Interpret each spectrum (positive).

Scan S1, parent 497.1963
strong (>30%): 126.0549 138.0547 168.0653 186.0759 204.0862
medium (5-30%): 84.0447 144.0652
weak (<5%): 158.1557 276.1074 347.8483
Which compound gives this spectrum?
(NAG)(NAM)-None, C19H32N2O13, [M+H]+, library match (level 2). SMILES CC(=O)NC1C(OC2C(CO)OC(O)C(NC(C)=O)C2OC(C)C(=O)O)OC(CO)C(O)C1O. Retention 2.9 min.
Annotated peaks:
- 276.1074 C11H18NO7+ (piece *C1C(CO)OC(O)C(NC(C)=O)C1OC(C)C(=O)O)
- 204.0862 C8H14NO5+ HexNAc oxonium
- 186.0759 C8H12NO4+
- 168.0653 C8H10NO3+
- 144.0652 C6H10NO3+
- 138.0547 C7H8NO2+
- 126.0549 C6H8NO2+
- 84.0447 C4H6NO+

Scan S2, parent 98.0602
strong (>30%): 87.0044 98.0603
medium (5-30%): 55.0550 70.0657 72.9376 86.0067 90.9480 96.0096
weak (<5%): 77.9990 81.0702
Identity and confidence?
No annotation. Retention 2.9 min.

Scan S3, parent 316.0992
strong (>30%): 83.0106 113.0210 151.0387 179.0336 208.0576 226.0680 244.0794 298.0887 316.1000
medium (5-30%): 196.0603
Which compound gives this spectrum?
Ion formula C11H19NNaO8+; adduct and structure open. Estimated probability 0.99. Retention 2.9 min.
Annotated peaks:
- 316.1000 C11H19NNaO8+ precursor
- 298.0887 C11H17NNaO7+ (H2O lost)
- 244.0794 C8H15NNaO6+ (C3H4O2 lost)
- 226.0680 C8H13NNaO5+ (C3H6O3 lost)
- 208.0576 C8H11NNaO4+
- 196.0603 C9H10NO4+
- 179.0336 C9H7O4+
- 151.0387 C8H7O3+
- 113.0210 C3H6NaO3+
- 83.0106 C2H4NaO2+

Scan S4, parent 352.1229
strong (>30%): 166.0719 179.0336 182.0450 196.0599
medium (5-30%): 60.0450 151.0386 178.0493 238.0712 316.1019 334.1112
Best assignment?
C13H22NO10+; most likely C13H21NO10 as [M+H]+. No structure assigned. Estimated probability 0.92. Retention 2.9 min.
Annotated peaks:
- 316.1019 C13H18NO8+ (2 H2O lost)
- 238.0712 C11H12NO5+
- 182.0450 C8H8NO4+
- 179.0336 C9H7O4+
- 178.0493 C9H8NO3+
- 151.0386 C8H7O3+
- 60.0450 C2H6NO+
Possible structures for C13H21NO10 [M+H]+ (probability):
- 0.24 N-Acetyl-9-O-acetylneuraminic acid, CC(=O)NC1C(O)CC(O)(C(=O)O)OC1C(O)C(O)COC(C)=O
- 0.08 7-O-Acetyl-N-acetylneuraminic acid, CC(=O)NC1C(O)CC(O)(C(=O)O)OC1C(OC(C)=O)C(O)CO
- 0.05 CC(=O)NC1C(OC(C)=O)CC(O)(C(=O)O)OC1C(O)C(O)CO
- 0.04 CC(=O)NC1C(O)CC(O)(C(=O)OC(C)=O)OC1C(O)C(O)CO
- 0.59 none of these

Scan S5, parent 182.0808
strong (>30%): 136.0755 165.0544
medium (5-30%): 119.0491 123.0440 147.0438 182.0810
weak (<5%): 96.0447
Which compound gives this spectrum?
[M+H]+, C9H11NO3, NC(Cc1ccc(O)cc1)C(=O)O, Tyrosine [level 2]. Retention 2.9 min.
Annotated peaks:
- 182.0810 C9H12NO3+ precursor
- 165.0544 C9H9O3+ (NH3 lost)
- 147.0438 C9H7O2+ (H2O + NH3 lost)
- 136.0755 C8H10NO+ (CH2O2 lost)
- 123.0440 C7H7O2+ (C2H5NO lost)
- 119.0491 C8H7O+ (CH5NO2 lost)

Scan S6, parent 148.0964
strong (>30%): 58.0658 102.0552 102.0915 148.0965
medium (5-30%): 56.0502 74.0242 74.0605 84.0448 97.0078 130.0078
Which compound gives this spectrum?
Ion formula C6H14NO3+; adduct and structure open. Likely class: Carboxylic acids and derivatives. Estimated probability 1.00. Retention 2.9 min.
Annotated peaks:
- 148.0965 C6H14NO3+ precursor
- 102.0915 C5H12NO+ (CH2O2 lost)
- 102.0552 C4H8NO2+ (C2H6O lost)
- 84.0448 C4H6NO+ (C2H8O2 lost)
- 74.0605 C3H8NO+ (C3H6O2 lost)
- 74.0242 C2H4NO2+ (C4H10O lost)
- 58.0658 C3H8N+ (C3H6O3 lost)
- 56.0502 C3H6N+ (C3H8O3 lost)

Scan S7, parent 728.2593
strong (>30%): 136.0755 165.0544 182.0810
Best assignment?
Level 4: C29H46NO20+. Retention 2.9 min.
Annotated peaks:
- 182.0810 C9H12NO3+
- 165.0544 C9H9O3+

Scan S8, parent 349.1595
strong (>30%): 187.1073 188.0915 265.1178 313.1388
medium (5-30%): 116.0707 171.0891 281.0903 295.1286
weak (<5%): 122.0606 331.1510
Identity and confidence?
Ion C14H25N2O8+; neutral C14H24N2O8, RDBE 4; structure open. Retention 2.9 min.
Annotated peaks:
- 313.1388 C14H21N2O6+ (2 H2O lost)
- 295.1286 C14H19N2O5+ (3 H2O lost)
- 265.1178 C13H17N2O4+ (CH8O4 lost)
- 188.0915 C8H14NO4+
- 187.1073 C8H15N2O3+
- 122.0606 C7H8NO+
- 116.0707 C5H10NO2+

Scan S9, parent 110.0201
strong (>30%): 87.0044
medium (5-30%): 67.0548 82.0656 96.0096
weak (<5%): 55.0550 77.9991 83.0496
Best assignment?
No confident match or formula. Retention 3.0 min.

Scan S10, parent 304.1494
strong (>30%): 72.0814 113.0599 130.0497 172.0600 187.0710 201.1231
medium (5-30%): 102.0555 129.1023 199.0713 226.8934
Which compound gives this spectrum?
C12H22N3O6+; most likely C12H21N3O6 as [M+H]+. No structure assigned. Estimated probability 0.99. Retention 3.0 min.
Annotated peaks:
- 201.1231 C9H17N2O3+
- 199.0713 C8H11N2O4+
- 187.0710 C7H11N2O4+
- 172.0600 C7H10NO4+
- 130.0497 C5H8NO3+
- 129.1023 C6H13N2O+
- 113.0599 C6H9O2+
- 102.0555 C4H8NO2+
- 72.0814 C4H10N+
Possible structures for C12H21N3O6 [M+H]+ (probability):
- 0.18 Val-Gly-Glu, CC(C)C(N)C(=O)NCC(=O)NC(CCC(=O)O)C(=O)O
- 0.12 Val-Glu-Gly, CC(C)C(N)C(=O)NC(CCC(=O)O)C(=O)NCC(=O)O
- 0.06 gamma-Glu-Val-Gly, CC(C)C(NC(=O)CCC(N)C(=O)O)C(=O)NCC(=O)O
- 0.04 Gly-Val-Glu, CC(C)C(NC(=O)CN)C(=O)NC(CCC(=O)O)C(=O)O
- 0.60 none of these

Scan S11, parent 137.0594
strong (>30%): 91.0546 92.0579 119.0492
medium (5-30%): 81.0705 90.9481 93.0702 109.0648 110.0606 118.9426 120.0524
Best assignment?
C8H9O2+; most likely C8H8O2 as [M+H]+. No structure assigned. Estimated probability 0.88. Retention 3.0 min.
Annotated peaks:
- 119.0492 C8H7O+ (H2O lost)
- 109.0648 C7H9O+ (CO lost)
- 93.0702 C7H9+ (CO2 lost)
- 91.0546 C7H7+ (CH2O2 lost)
- 81.0705 C6H9+ (C2O2 lost)
Possible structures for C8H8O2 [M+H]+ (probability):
- 0.20 Phenylacetic acid, O=C(O)Cc1ccccc1
- 0.09 2'-Hydroxyacetophenone, CC(=O)c1ccccc1O
- 0.03 3,4-Dihydroxystyrene, C=Cc1ccc(O)c(O)c1
- 0.68 none of these

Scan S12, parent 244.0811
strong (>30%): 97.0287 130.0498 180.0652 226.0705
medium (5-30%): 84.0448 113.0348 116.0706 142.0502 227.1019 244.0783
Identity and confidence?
C10H14NO6+; most likely C10H13NO6 as [M+H]+. No structure assigned. Estimated probability 0.94. Retention 3.0 min.
Annotated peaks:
- 226.0705 C10H12NO5+ (H2O lost)
- 180.0652 C9H10NO3+ (CH2O2 + H2O lost)
- 142.0502 C6H8NO3+
- 130.0498 C5H8NO3+
- 116.0706 C5H10NO2+
- 97.0287 C5H5O2+
- 84.0448 C4H6NO+

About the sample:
Organism: Mus musculus
Treatment: high-fat diet
Data set: The effect of Hyperoside in High-fat Fed mus on Metabolism
